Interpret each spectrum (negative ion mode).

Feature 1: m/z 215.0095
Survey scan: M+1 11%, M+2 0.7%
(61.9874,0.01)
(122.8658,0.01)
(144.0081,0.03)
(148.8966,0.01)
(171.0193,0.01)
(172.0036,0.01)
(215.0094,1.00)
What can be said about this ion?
Ion formula C10H3N2O4-; adduct and structure open. Observed at 273 s.

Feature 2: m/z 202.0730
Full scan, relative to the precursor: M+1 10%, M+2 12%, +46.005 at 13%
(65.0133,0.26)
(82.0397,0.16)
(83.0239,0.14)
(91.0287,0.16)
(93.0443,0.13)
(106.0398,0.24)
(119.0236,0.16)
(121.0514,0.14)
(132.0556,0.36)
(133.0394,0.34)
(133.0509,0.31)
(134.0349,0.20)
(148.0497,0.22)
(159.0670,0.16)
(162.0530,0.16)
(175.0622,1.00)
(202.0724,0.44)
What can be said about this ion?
C9H8N5O-; most likely C9H9N5O as [M-H]-. No structure assigned. Observed at 656 s.
Assigned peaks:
202.0724 = C9H8N5O- precursor
175.0622 = C8H7N4O- (loss of HCN)
159.0670 = C8H7N4- (loss of HNCO)
134.0349 = C6H4N3O- (loss of C3H4N2)
133.0509 = C6H5N4- (loss of C3H3NO)
133.0394 = C7H5N2O- (loss of C2H3N3)
132.0556 = C7H6N3- (loss of C2H2N2O)
121.0514 = C5H5N4- (loss of C4H3NO)
106.0398 = C5H4N3- (loss of C4H4N2O)
83.0239 = C3H3N2O-
65.0133 = C3HN2-

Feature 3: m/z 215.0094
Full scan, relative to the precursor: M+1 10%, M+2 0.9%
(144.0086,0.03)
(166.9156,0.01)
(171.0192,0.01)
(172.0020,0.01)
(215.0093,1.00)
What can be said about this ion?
C10H3N2O4-; most likely C10H4N2O4 as [M-H]-. No structure assigned. Observed at 263 s.
Ranked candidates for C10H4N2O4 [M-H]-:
pyrrolo[3,4-f]isoindole-1,3,5,7-tetrone, O=c1[nH]c(=O)c2cc3c(=O)[nH]c(=O)c3cc12: 0.49
pyrrolo[3,4-e]isoindole-1,3,6,8-tetrone, O=c1[nH]c(=O)c2c1ccc1c(=O)[nH]c(=O)c12: 0.11
3,5-diiminofuro[3,4-f][2]benzofuran-1,7-dione, N=c1oc(=O)c2cc3c(=O)oc(=N)c3cc12: 0.04
none of these: 0.36

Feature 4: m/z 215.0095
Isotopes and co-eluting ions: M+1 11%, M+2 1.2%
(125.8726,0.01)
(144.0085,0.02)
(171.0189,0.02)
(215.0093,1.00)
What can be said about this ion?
C10H3N2O4-; most likely C10H4N2O4 as [M-H]-. No structure assigned. Observed at 252 s.
Ranked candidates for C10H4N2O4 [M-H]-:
pyrrolo[3,4-f]isoindole-1,3,5,7-tetrone, O=c1[nH]c(=O)c2cc3c(=O)[nH]c(=O)c3cc12: 0.43
pyrrolo[3,4-e]isoindole-1,3,6,8-tetrone, O=c1[nH]c(=O)c2c1ccc1c(=O)[nH]c(=O)c12: 0.08
[1,3]oxazino[4,5-g][3,1]benzoxazine-4,9-dione, O=c1ocnc2cc3c(=O)ocnc3cc12: 0.06
3,5-diiminofuro[3,4-f][2]benzofuran-1,7-dione, N=c1oc(=O)c2cc3c(=O)oc(=N)c3cc12: 0.05
none of these: 0.38

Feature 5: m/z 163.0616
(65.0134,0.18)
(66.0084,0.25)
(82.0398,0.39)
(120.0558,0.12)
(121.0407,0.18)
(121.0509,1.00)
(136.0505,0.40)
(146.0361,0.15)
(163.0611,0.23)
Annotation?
C7H7N4O-; most likely C7H8N4O as [M-H]-. No structure assigned. Observed at 491 s.
Assigned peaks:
163.0611 = C7H7N4O- precursor
146.0361 = C7H4N3O- (loss of NH3)
136.0505 = C6H6N3O- (loss of HCN)
121.0509 = C5H5N4- (loss of C2H2O)
121.0407 = C6H5N2O- (loss of CH2N2)
120.0558 = C6H6N3- (loss of HNCO)
82.0398 = C3H4N3- (loss of C4H3NO)
65.0134 = C3HN2- (loss of C4H6N2O)
Ranked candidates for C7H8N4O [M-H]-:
2,5-dimethyl-1H-[1,2,4]triazolo[1,5-a]pyrimidin-7-one, Cc1cc(=O)n2[nH]c(C)nc2n1: 0.20
2-amino-5-methyl-6H-pyrazolo[1,5-a]pyrimidin-7-one, CC1=Nc2cc(N)nn2C(=O)C1: 0.04
none of these: 0.76

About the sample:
Organism: Homo sapiens
Acquired on: Thermo Q Exactive HF hybrid Orbitrap
Preparation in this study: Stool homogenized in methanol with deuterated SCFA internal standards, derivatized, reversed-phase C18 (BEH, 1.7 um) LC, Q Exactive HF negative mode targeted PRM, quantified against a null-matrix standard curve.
Run details: material: stool; time: mid-childhood; method: reversed phase C18, negative mode, targeted PRM, derivatized SCFA; clinical group: no peanut allergy; treatment: control_mid-childhood
Title: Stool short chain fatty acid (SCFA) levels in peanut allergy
